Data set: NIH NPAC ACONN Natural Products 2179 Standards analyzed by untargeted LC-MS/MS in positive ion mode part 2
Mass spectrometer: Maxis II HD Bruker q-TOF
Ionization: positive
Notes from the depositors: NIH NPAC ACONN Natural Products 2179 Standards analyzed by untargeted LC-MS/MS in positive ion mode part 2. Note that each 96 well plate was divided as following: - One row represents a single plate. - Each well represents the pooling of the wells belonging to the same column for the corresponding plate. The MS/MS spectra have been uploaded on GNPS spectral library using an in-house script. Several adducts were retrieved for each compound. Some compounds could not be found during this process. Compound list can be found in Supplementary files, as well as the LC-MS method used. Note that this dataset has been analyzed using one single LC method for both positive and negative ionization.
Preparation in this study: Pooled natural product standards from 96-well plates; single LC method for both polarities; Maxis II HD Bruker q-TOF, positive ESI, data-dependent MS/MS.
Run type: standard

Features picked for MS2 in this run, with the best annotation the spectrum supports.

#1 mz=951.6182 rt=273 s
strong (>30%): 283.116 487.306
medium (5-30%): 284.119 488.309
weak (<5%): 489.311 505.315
Composition C54H88NaO12+; not identified further. (p = 0.94)

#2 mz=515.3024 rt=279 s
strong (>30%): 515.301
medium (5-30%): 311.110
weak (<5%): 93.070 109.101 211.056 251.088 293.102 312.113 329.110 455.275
C28H44NaO7+; most likely C28H44O7 as [M+Na]+. No structure assigned. (p = 0.97).
Chance of each structure for C28H44O7 [M+Na]+: 10% CC=C(C)C(=O)OC1C(O)C(C)OC(OC2(C)CCC3C(C4C(C)CCC42)C3(C)C)C1OC(C)=O | 5% CC=C(C)C(=O)OC1C(OC(C)(CCC=C(C)C)C2CC=C(C)CC2)OC(C)C(O)C1OC(C)=O | 85% something else

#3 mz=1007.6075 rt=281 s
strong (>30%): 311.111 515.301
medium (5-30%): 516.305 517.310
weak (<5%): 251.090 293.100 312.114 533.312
C56H88NaO14+; most likely C28H44O7 as [2M+Na]+. No structure assigned. This ion alone may not settle the call. (p = 0.90)

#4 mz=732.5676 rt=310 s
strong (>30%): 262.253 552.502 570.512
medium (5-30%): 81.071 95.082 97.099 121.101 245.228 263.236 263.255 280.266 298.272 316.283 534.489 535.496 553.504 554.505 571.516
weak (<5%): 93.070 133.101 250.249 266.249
C40H78NO10+; most likely C40H77NO10 as [M+H]+. No structure assigned. Class: Sphingolipids. (p = 0.95)

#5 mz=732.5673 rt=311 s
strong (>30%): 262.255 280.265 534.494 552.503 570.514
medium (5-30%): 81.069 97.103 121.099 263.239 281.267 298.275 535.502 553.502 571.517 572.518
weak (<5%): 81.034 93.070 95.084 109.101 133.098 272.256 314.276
C40H78NO10+; most likely C40H77NO10 as [M+H]+. No structure assigned. Class: Sphingolipids. (p = 0.96)

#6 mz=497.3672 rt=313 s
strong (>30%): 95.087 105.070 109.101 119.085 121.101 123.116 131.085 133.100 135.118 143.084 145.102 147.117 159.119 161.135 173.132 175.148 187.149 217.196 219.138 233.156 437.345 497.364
Composition C32H49O4+; not identified further. (p = 0.97)
